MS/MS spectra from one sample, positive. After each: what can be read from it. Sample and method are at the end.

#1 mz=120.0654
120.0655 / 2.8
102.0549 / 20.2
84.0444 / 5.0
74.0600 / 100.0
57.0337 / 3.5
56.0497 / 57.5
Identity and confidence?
Likely formula C4H9NO3 ([M+H]+, ion C4H10NO3+). tR 491 s.
Peak formulas, by exact mass: 56.0497 = C3H6N+; 74.0600 = C3H8NO+; 84.0444 = C4H6NO+; 102.0549 = C4H8NO2+; 120.0655 = precursor
Possible structures for C4H9NO3 [M+H]+ (probability): threonine, CC(O)C(N)C(=O)O (0.16); none of these (0.84)

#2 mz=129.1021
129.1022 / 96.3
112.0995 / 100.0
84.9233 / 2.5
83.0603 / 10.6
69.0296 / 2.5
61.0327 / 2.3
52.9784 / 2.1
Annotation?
Ion formula C6H13N2O+; adduct and structure open. tR 491 s.
Peak formulas, by exact mass: 83.0603 = C4H7N2+; 129.1022 = precursor
Possible structures for C6H12N2O [M+H]+ (probability): 1-oxido-4-aza-1-azoniabicyclo[2.2.2]octane, [O-][N+]12CCN(CC1)CC2 (0.22); N-(3,4,5,6-tetrahydro-2H-azepin-7-yl)hydroxylamine, ONC1=NCCCCC1 (0.11); none of these (0.67)

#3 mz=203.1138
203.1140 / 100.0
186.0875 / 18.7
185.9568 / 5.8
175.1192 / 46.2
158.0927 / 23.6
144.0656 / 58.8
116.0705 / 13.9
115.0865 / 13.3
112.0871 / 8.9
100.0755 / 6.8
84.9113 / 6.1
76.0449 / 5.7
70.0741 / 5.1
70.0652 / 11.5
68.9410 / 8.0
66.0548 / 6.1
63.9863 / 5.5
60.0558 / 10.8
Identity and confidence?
Level 3: related to the [M+H]+ ion of C4:0 N-Acyl Arginine, CCCC(=O)NC(CCCN=C(N)N)C(=O)O, with -C3H6 (-42.0470 Da). (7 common, 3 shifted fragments) Ion C7H15N4O3+, neutral C7H14N4O3. The scaffold is a hypothesis. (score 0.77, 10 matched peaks). tR 492 s.
Peak formulas, by exact mass: 70.0652 = C4H8N+; 100.0755 = C5H10NO+; 112.0871 = C5H10N3+; 115.0865 = C5H11N2O+; 116.0705 = C5H10NO2+; 144.0656 = C6H10NO3+; 158.0927 = C6H12N3O2+; 175.1192 = C6H15N4O2+; 186.0875 = C7H12N3O3+; 203.1140 = precursor

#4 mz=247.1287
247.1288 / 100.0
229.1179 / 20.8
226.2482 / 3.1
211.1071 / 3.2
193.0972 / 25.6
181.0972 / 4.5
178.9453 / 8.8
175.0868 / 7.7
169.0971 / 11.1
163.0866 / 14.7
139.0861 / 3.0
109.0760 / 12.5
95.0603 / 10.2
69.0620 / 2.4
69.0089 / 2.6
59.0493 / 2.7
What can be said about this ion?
Likely formula C10H18N2O5 ([M+H]+, ion C10H19N2O5+). tR 492 s.
Peak formulas, by exact mass: 59.0493 = C3H7O+; 69.0089 = C2HN2O+; 95.0603 = C5H7N2+; 109.0760 = C6H9N2+; 139.0861 = C7H11N2O+; 163.0866 = C9H11N2O+; 169.0971 = C8H13N2O2+; 175.0868 = C10H11N2O+; 181.0972 = C9H13N2O2+; 193.0972 = C10H13N2O2+; 211.1071 = C10H15N2O3+; 229.1179 = C10H17N2O4+; 247.1288 = precursor

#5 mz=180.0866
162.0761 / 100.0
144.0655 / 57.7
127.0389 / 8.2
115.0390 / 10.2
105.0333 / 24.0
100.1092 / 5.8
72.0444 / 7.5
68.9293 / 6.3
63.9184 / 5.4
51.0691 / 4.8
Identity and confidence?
Likely formula C6H13NO5 ([M+H]+, ion C6H14NO5+). tR 495 s.
Peak formulas, by exact mass: 72.0444 = C3H6NO+; 115.0390 = C5H7O3+; 127.0389 = C6H7O3+; 144.0655 = C6H10NO3+; 162.0761 = C6H12NO4+
Possible structures for C6H13NO5 [M+H]+ (probability): 2-amino-3,4,5,6-tetrahydroxyhexanal, NC(C=O)C(O)C(O)C(O)CO (0.12); Glucosamine, NC1C(O)OC(CO)C(O)C1O (0.08); 4-amino-2,3,5,6-tetrahydroxyhexanal, NC(C(O)CO)C(O)C(O)C=O (0.05); 5-amino-2,3,4-trihydroxyhexanoic acid, CC(N)C(O)C(O)C(O)C(=O)O (0.04); 2-(2,3,4-trihydroxybutylamino)acetic acid, O=C(O)CNCC(O)C(O)CO (0.04); none of these (0.67)

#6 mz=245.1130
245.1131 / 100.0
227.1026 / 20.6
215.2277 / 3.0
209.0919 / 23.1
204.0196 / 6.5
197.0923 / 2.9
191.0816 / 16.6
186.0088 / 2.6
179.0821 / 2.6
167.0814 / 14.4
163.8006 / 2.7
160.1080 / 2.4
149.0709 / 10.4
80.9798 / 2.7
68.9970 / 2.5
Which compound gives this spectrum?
Likely formula C10H16N2O5 ([M+H]+, ion C10H17N2O5+). tR 496 s.
Peak formulas, by exact mass: 68.9970 = C3HO2+; 149.0709 = C8H9N2O+; 167.0814 = C8H11N2O2+; 179.0821 = C9H11N2O2+; 191.0816 = C10H11N2O2+; 197.0923 = C9H13N2O3+; 209.0919 = C10H13N2O3+; 227.1026 = C10H15N2O4+; 245.1131 = precursor
Possible structures for C10H16N2O5 [M+H]+ (probability): CC(=O)c1nc(C(O)C(O)C(O)CO)c(C)[nH]1 (0.05); 1-[6-(2,3-dihydroxypropyl)pyrazin-2-yl]propane-1,2,3-triol, OCC(O)Cc1cncc(C(O)C(O)CO)n1 (0.05); OCC(O)Cc1cnc(C(O)C(O)CO)cn1 (0.04); OCC(O)C(O)C(O)C(O)Cc1cnccn1 (in silico) (0.04); none of these (0.82)

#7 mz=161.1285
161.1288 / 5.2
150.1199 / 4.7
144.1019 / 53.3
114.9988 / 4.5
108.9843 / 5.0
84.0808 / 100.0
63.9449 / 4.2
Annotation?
Ion formula C7H17N2O2+; adduct and structure open. tR 498 s.
Peak formulas, by exact mass: 84.0808 = C5H10N+; 144.1019 = C7H14NO2+; 161.1288 = precursor

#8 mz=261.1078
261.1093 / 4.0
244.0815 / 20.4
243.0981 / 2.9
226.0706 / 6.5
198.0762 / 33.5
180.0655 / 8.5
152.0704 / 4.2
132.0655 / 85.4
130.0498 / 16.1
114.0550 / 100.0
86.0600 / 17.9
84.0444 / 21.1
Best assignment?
Likely formula C10H16N2O6 ([M+H]+, ion C10H17N2O6+). tR 500 s.
Peak formulas, by exact mass: 84.0444 = C4H6NO+; 86.0600 = C4H8NO+; 114.0550 = C5H8NO2+; 130.0498 = C5H8NO3+; 132.0655 = C5H10NO3+; 152.0704 = C8H10NO2+; 180.0655 = C9H10NO3+; 198.0762 = C9H12NO4+; 226.0706 = C10H12NO5+; 244.0815 = C10H14NO6+; 261.1093 = precursor
Possible structures for C10H16N2O6 [M+H]+ (probability): NC(CCC(=O)NCC(=O)CCC(=O)O)C(=O)O (in silico) (0.09); NC(CCC(=O)NC(CCC=O)C(=O)O)C(=O)O (0.06); NC(CCC(=O)NC(C=O)CCC(=O)O)C(=O)O (in silico) (0.03); none of these (0.82)

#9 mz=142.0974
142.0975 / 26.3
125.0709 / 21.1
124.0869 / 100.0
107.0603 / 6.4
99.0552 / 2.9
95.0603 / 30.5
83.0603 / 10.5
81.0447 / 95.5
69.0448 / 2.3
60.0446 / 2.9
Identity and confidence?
Level 2: Histidinol | C6H11N3O | [M+H]+ | NC(CO)Cc1cnc[nH]1. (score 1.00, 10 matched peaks). tR 500 s.
Peak formulas, by exact mass: 60.0446 = C2H6NO+; 69.0448 = C3H5N2+; 81.0447 = C4H5N2+ (*Cc1cnc[nH]1); 83.0603 = C4H7N2+ (*Cc1cnc[nH]1); 95.0603 = C5H7N2+; 99.0552 = C4H7N2O+; 107.0603 = C6H7N2+; 124.0869 = C6H10N3+; 125.0709 = C6H9N2O+; 142.0975 = precursor

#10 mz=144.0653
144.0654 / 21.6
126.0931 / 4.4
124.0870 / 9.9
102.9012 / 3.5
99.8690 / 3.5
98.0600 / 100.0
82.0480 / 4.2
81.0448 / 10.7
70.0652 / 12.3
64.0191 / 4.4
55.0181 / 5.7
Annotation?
Ion formula C6H10NO3+; adduct and structure open. tR 500 s.
Peak formulas, by exact mass: 55.0181 = C3H3O+; 64.0191 = C4H2N+; 70.0652 = C4H8N+; 98.0600 = C5H8NO+; 144.0654 = precursor
Possible structures (probability): Aminoadipate, NC(CCCC(=O)O)C(=O)O as [M+H-H2O]+ (0.30); O=C1CCCC(C(=O)O)N1 as [M+H]+ (0.03); none of these (0.67)

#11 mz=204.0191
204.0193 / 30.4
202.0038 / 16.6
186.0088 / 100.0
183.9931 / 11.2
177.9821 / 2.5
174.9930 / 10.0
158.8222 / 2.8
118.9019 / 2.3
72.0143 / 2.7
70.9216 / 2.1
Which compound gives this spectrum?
Unknown. tR 502 s.

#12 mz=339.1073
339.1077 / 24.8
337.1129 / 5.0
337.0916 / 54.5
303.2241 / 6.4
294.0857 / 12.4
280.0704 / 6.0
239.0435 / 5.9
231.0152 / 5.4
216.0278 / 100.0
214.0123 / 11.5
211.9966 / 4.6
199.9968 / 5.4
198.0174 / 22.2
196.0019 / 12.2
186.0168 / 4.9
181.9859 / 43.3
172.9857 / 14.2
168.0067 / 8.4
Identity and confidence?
Unknown. tR 503 s.

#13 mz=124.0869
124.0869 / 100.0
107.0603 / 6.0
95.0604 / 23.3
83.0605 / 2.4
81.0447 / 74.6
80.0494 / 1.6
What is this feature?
Ion formula C6H10N3+; adduct and structure open. Co-elutes with scan 9, which gives this ion as a fragment: possibly formed in the source. tR 504 s.
Peak formulas, by exact mass: 81.0447 = C4H5N2+; 95.0604 = C5H7N2+; 107.0603 = C6H7N2+; 124.0869 = precursor

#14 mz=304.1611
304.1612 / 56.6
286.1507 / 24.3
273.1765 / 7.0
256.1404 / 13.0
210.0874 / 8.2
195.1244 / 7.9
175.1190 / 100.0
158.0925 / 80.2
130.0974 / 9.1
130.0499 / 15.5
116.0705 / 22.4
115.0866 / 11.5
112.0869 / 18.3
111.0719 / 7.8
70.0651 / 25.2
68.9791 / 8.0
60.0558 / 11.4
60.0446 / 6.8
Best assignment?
Likely formula C11H21N5O5 ([M+H]+, ion C11H22N5O5+). Class: Carboxylic acids and derivatives. tR 508 s.
Peak formulas, by exact mass: 60.0446 = C2H6NO+; 70.0651 = C4H8N+; 112.0869 = C5H10N3+; 115.0866 = C5H11N2O+; 116.0705 = C5H10NO2+; 130.0499 = C5H8NO3+; 130.0974 = C5H12N3O+; 158.0925 = C6H12N3O2+; 175.1190 = C6H15N4O2+; 195.1244 = C9H15N4O+; 210.0874 = C9H12N3O3+; 256.1404 = C10H18N5O3+; 286.1507 = C11H20N5O4+; 304.1612 = precursor

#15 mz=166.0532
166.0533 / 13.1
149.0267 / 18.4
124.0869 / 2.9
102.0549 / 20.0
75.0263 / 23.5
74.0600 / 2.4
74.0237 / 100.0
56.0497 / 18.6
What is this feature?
Putatively Methionine sulfoxide (C5H11NO3S, [M+H]+): C(CS(C)=O)C(N)C(=O)O. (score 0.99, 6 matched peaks). tR 509 s.
Peak formulas, by exact mass: 56.0497 = C3H6N+; 74.0237 = C2H4NO2+; 74.0600 = C3H8NO+; 102.0549 = C4H8NO2+ (*CCC(N)C(=O)O); 149.0267 = C5H9O3S+; 166.0533 = precursor

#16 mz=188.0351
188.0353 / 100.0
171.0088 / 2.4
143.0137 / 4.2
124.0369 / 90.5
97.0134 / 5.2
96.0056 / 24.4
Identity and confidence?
C5H11NO3S, seen as [M+Na]+; assigned to Methionine sulfoxide, C[S+]([O-])CCC(N)C(=O)O. Class: Carboxylic acids and derivatives. tR 509 s.
Peak formulas, by exact mass: 96.0056 = C2H3NNaO2+; 124.0369 = C4H7NNaO2+; 143.0137 = C4H8NaO2S+; 188.0353 = precursor
Possible structures for C5H11NO3S [M+Na]+ (probability): Methionine sulfoxide, C[S+]([O-])CCC(N)C(=O)O (0.93); none of these (0.07)

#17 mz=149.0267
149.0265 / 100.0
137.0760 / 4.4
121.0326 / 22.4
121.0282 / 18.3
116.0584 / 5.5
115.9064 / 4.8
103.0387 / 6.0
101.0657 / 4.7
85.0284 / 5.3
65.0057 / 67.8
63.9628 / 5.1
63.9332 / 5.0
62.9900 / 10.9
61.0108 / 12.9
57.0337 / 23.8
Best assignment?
Ion formula C5H9O3S+; adduct and structure open. tR 509 s.
Peak formulas, by exact mass: 57.0337 = C3H5O+; 61.0108 = C2H5S+; 62.9900 = CH3OS+; 65.0057 = CH5OS+; 85.0284 = C4H5O2+; 103.0387 = C4H7O3+; 121.0326 = C4H9O2S+; 149.0265 = precursor

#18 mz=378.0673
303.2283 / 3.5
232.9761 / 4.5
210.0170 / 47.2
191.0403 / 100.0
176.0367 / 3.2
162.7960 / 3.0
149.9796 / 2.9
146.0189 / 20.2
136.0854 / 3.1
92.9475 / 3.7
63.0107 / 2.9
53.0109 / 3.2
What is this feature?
Unknown. tR 510 s.

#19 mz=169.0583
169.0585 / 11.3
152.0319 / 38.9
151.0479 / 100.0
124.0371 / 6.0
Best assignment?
C5H10N2O3, seen as [M+Na]+; assigned to Glutamine, NC(=O)CCC(N)C(=O)O. tR 511 s.
Peak formulas, by exact mass: 124.0371 = C4H7NNaO2+; 151.0479 = C5H8N2NaO2+; 152.0319 = C5H7NNaO3+; 169.0585 = precursor
Possible structures for C5H10N2O3 [M+Na]+ (probability): Glutamine, NC(=O)CCC(N)C(=O)O (0.94); none of these (0.06)

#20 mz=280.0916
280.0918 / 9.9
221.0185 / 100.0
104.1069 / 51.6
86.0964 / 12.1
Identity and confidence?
C8H20NO6P, seen as [M+Na]+; assigned to Glycero-3-phosphocholine, C[N+](C)(C)CCOP(=O)([O-])OCC(O)CO. tR 512 s.
Peak formulas, by exact mass: 86.0964 = C5H12N+; 104.1069 = C5H14NO+ choline; 221.0185 = C5H11NaO6P+ (*CCOP(=O)([O-])OCC(O)CO); 280.0918 = precursor
Possible structures for C8H20NO6P [M+Na]+ (probability): Glycero-3-phosphocholine, C[N+](C)(C)CCOP(=O)([O-])OCC(O)CO (0.98); none of these (0.02)

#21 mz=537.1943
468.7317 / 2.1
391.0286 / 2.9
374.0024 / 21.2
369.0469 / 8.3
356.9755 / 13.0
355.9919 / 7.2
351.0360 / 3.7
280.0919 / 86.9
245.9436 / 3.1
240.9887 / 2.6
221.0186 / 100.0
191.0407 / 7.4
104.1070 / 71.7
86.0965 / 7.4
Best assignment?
Ion formula C16H40N2NaO12P2+; adduct and structure open. Class: Glycerophospholipids. tR 513 s.
Peak formulas, by exact mass: 86.0965 = C5H12N+; 104.1070 = C5H14NO+; 280.0919 = C8H20NNaO6P+; 369.0469 = C7H19N2O11P2+

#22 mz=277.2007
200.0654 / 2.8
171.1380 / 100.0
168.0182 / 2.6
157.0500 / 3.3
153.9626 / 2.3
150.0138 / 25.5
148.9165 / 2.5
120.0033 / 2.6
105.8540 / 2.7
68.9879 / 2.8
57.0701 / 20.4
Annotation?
Likely formula C14H28O5 ([M+H]+, ion C14H29O5+). Class: Fatty Acyls. tR 518 s.
Peak formulas, by exact mass: 57.0701 = C4H9+; 171.1380 = C10H19O2+
Possible structures for C14H28O5 [M+H]+ (probability): 2-[2-(2-hydroxyethoxy)ethoxy]ethyl octanoate, CCCCCCCC(=O)OCCOCCOCCO (0.13); 2-[2-(2-hydroxyethoxy)ethoxy]ethyl 2-ethylhexanoate, CCCCC(CC)C(=O)OCCOCCOCCO (0.10); 2-[2-(2-hydroxyethoxy)ethoxy]ethyl 2-propylpentanoate, CCCC(CCC)C(=O)OCCOCCOCCO (0.06); none of these (0.71)

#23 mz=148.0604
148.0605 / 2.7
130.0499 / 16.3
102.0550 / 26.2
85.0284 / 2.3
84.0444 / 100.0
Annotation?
[M+H]+ of glutamic acid (C5H9NO4); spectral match. C(=O)(O)CCC(N)C(=O)O. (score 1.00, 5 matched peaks). tR 519 s.
Peak formulas, by exact mass: 84.0444 = C4H6NO+; 85.0284 = C4H5O2+; 102.0550 = C4H8NO2+; 130.0499 = C5H8NO3+; 148.0605 = precursor

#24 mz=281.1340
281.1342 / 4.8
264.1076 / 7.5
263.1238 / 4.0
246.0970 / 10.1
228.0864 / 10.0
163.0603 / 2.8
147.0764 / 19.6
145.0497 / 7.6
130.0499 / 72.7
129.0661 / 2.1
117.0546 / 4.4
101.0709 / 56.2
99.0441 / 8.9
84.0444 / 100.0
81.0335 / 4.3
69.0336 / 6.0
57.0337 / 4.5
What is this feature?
Likely formula C10H20N2O7 ([M+H]+, ion C10H21N2O7+). tR 519 s.
Peak formulas, by exact mass: 57.0337 = C3H5O+; 69.0336 = C4H5O+; 81.0335 = C5H5O+; 84.0444 = C4H6NO+; 99.0441 = C5H7O2+; 101.0709 = C4H9N2O+; 117.0546 = C5H9O3+; 130.0499 = C5H8NO3+; 145.0497 = C6H9O4+; 147.0764 = C5H11N2O3+; 228.0864 = C10H14NO5+; 246.0970 = C10H16NO6+; 263.1238 = C10H19N2O6+; 264.1076 = C10H18NO7+; 281.1342 = precursor
Possible structures for C10H20N2O7 [M+H]+ (probability): NC(=O)CCC(N)C(=O)OCC(O)C(O)C(O)CO (in silico) (0.20); NC(=O)CCC(NCC(O)C(O)C(O)CO)C(=O)O (0.03); none of these (0.77)

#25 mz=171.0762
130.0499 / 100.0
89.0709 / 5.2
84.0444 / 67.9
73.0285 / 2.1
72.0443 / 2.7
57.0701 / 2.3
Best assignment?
Ion formula C7H11N2O3+; adduct and structure open. tR 520 s.
Peak formulas, by exact mass: 84.0444 = C4H6NO+; 89.0709 = C3H9N2O+; 130.0499 = C5H8NO3+

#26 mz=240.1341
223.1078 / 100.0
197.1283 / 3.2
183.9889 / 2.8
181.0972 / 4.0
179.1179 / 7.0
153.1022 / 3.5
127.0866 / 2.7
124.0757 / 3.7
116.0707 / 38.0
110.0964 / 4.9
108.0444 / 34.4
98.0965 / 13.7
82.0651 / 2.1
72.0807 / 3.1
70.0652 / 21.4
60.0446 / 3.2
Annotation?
Likely formula C11H17N3O3 ([M+H]+, ion C11H18N3O3+). tR 521 s.
Peak formulas, by exact mass: 70.0652 = C4H8N+; 98.0965 = C6H12N+; 108.0444 = C6H6NO+; 110.0964 = C7H12N+; 116.0707 = C5H10NO2+; 179.1179 = C10H15N2O+; 223.1078 = C11H15N2O3+

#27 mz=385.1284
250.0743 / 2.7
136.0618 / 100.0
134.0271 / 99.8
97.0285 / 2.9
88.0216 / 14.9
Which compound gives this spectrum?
C14H20N6O5S, seen as [M+H]+. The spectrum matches S-adenosylhomocysteine, Nc1ncnc2c1ncn2C1OC(CSCCC(N)C(=O)O)C(O)C1O (MSI level 2). tR 522 s.
Peak formulas, by exact mass: 88.0216 = C3H6NS+; 97.0285 = C5H5O2+; 134.0271 = C4H8NO2S+ (*SCCC(N)C(=O)O); 136.0618 = C5H6N5+ protonated adenine; 250.0743 = C9H16NO5S+ (*C1OC(CSCCC(N)C(=O)O)C(O)C1O)

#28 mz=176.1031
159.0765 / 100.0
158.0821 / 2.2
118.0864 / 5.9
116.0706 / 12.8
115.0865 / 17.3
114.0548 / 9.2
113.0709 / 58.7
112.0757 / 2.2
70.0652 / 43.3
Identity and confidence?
[M+H]+, C6H13N3O3, NC(CCCNC(N)=O)C(=O)O, Citrulline [level 2]. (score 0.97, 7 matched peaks). tR 523 s.
Peak formulas, by exact mass: 70.0652 = C4H8N+; 113.0709 = C5H9N2O+; 114.0548 = C5H8NO2+; 115.0865 = C5H11N2O+; 116.0706 = C5H10NO2+ (*CCCC(N)C(=O)O); 118.0864 = C5H12NO2+ (*CCCC(N)C(=O)O); 159.0765 = C6H11N2O3+

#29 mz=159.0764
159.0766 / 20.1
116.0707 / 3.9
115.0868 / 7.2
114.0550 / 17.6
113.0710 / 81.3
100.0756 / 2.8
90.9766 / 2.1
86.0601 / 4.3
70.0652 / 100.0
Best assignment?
Ion formula C6H11N2O3+; adduct and structure open. Class: Carboxylic acids and derivatives. tR 523 s.
Peak formulas, by exact mass: 70.0652 = C4H8N+; 86.0601 = C4H8NO+; 113.0710 = C5H9N2O+; 114.0550 = C5H8NO2+; 115.0868 = C5H11N2O+; 159.0766 = precursor

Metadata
Species: Komagataella phaffii
Mass spectrometer: Q Exactive HF
Method: HILIC BEH Amide, positive mode, Q Exactive HF, ddMS2
Title: Komagataella phaffii metabolites BEH Amide 10mM HCOONH4 17min
Tags: yeast, HILIC, metabolites
